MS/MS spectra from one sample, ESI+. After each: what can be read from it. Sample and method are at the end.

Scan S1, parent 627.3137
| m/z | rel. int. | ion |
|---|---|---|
| 70.0649 | 8 | C4H8N+ |
| 126.0545 | 8 | C6H8NO2+ |
| 169.1338 | 35 | C9H17N2O+ |
| 197.1277 | 29 | C10H17N2O2+ |
| 199.1068 | 11 | C9H15N2O3+ |
| 227.1022 | 26 | C10H15N2O4+ |
| 316.1292 | 15 | C16H18N3O4+ |
| 324.1562 | 12 |  |
| 342.1658 | 9 | C15H24N3O6+ |
| 431.1934 | 33 |  |
| 528.2452 | 100 | C26H34N5O7+ |
| 529.2480 | 33 |  |
| 624.0330 | 20 |  |
| 627.3157 | 22 | C31H43N6O8+ (precursor) |
-> Likely formula C31H42N6O8 ([M+H]+, ion C31H43N6O8+). Likely class: Polypeptides. Retention time: 228 s.
Possible structures for C31H42N6O8 [M+H]+ (probability): 0.23 CC(C)C(N)C(=O)N1CCCC1C(=O)N1CCCC1C(=O)NC(CCC(=O)O)C(=O)NC(Cc1c[nH]c2ccccc12)C(=O)O (in silico); 0.77 something else

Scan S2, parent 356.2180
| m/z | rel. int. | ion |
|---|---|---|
| 84.0449 | 16 | C4H6NO+ |
| 86.0966 | 100 | C5H12N+ |
| 87.0997 | 4 |  |
| 129.0658 | 8 | C5H9N2O2+ |
| 132.1015 | 28 | C6H14NO2+ |
| 133.1063 | 3 |  |
| 141.0652 | 4 | C6H9N2O2+ |
| 152.1087 | 3 |  |
| 155.0822 | 3 |  |
| 197.1282 | 72 | C10H17N2O2+ |
| 198.1325 | 9 |  |
| 216.1224 | 4 |  |
| 225.1243 | 3 |  |
| 245.1884 | 3 |  |
-> Ion formula C17H30N3O5+; adduct and structure open. Retention time: 250 s.

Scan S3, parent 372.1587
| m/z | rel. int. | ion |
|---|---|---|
| 133.0759 | 3 | C8H9N2+ |
| 148.0503 | 52 | C7H6N3O+ (*Cn1nc2ccccn2c1=O) |
| 148.0867 | 12 | C8H10N3+ |
| 149.0534 | 4 |  |
| 176.0816 | 100 | C9H10N3O+ (*CCCn1nc2ccccn2c1=O) |
| 177.0845 | 10 |  |
| 372.1582 | 20 | C19H23ClN5O+ (precursor) |
-> Putatively Trazodone (C19H22ClN5O, [M+H]+): O=c1n(CCCN2CCN(c3cccc(Cl)c3)CC2)nc2ccccn12. Compound class: Diazinanes. Retention time: 261 s.

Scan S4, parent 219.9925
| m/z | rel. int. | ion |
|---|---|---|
| 102.0337 | 5 | C7H4N+ |
| 120.0441 | 2 |  |
| 138.0106 | 11 | C7H5ClN+ |
| 139.0165 | 6 |  |
| 145.9691 | 3 |  |
| 160.9796 | 6 |  |
| 162.9752 | 4 |  |
| 173.9872 | 100 | C7H6Cl2N+ |
| 174.9904 | 4 |  |
| 175.9842 | 45 |  |
| 176.9883 | 3 |  |
-> Likely formula C8H7Cl2NO2 ([M+H]+, ion C8H8Cl2NO2+). Retention time: 318 s.
Possible structures for C8H7Cl2NO2 [M+H]+ (probability): 0.19 2-(2,6-dichloroanilino)acetic acid, O=C(O)CNc1c(Cl)cccc1Cl; 0.06 2-(2,3-dichloroanilino)acetic acid, O=C(O)CNc1cccc(Cl)c1Cl; 0.75 something else

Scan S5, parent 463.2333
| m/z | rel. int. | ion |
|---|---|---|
| 95.0140 | 9 |  |
| 113.0237 | 11 | C5H5O3+ |
| 141.0181 | 50 | C6H5O4+ |
| 149.0589 | 9 | C9H9O2+ |
| 163.0753 | 11 | C10H11O2+ |
| 165.0902 | 14 | C10H13O2+ |
| 191.1059 | 100 | C12H15O2+ |
| 192.1110 | 16 |  |
| 205.1231 | 60 | C13H17O2+ |
| 206.1255 | 12 |  |
| 217.1224 | 39 | C14H17O2+ |
| 231.1376 | 8 | C15H19O2+ |
| 245.1539 | 18 | C16H21O2+ |
| 287.1997 | 30 | C19H27O2+ |
-> Ion formula C25H35O8+; adduct and structure open. Retention time: 359 s.

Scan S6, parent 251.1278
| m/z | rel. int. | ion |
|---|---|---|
| 107.0462 | 3 |  |
| 112.9899 | 2 |  |
| 121.0241 | 3 |  |
| 131.0017 | 3 |  |
| 135.0441 | 39 | C8H7O2+ |
| 139.0393 | 35 | C7H7O3+ |
| 140.0405 | 3 |  |
| 149.0960 | 3 |  |
| 153.0545 | 61 | C8H9O3+ |
| 154.0567 | 5 |  |
| 195.1177 | 2 |  |
| 205.1200 | 3 |  |
| 209.1175 | 100 | C12H17O3+ |
| 210.1213 | 11 |  |
-> Likely formula C14H18O4 ([M+H]+, ion C14H19O4+). Retention time: 359 s.

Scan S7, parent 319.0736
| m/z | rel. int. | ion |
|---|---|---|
| 107.0841 | 7 |  |
| 119.0848 | 8 |  |
| 121.0285 | 52 | C7H5O2+ |
| 131.0040 | 6 |  |
| 133.0992 | 6 |  |
| 138.9941 | 100 | C7H4ClO+ (*C(=O)c1ccc(Cl)cc1) |
| 140.9917 | 55 |  |
| 141.9961 | 6 |  |
| 189.1643 | 11 |  |
| 233.0368 | 92 | C13H10ClO2+ (*Oc1ccc(C(=O)c2ccc(Cl)cc2)cc1) |
| 234.0391 | 12 |  |
| 235.0333 | 38 |  |
| 236.0346 | 5 |  |
-> Level 2: Fenofibric acid | C17H15ClO4 | [M+H]+ | CC(C)(Oc1ccc(C(=O)c2ccc(Cl)cc2)cc1)C(=O)O. Class: Benzene and substituted derivatives. Retention time: 379 s.

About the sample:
Species: Homo sapiens
Mass spectrometer: maXis
Study design: Human plasma from a cohort with HIV, AIDS and depression, plus healthy participants, was profiled to test a low-biomass untargeted metabolomics protocol. Groups are defined by health status, and extraction blanks are included.
This injection: clinical group: depression; extract: ethanol-water (9:1); method: C18 reverse phase, positive ESI, Bruker maXis Impact HD; material: blood plasma
Title: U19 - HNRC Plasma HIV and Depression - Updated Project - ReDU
Tags: HNRC, Plasma, HIV, Depression
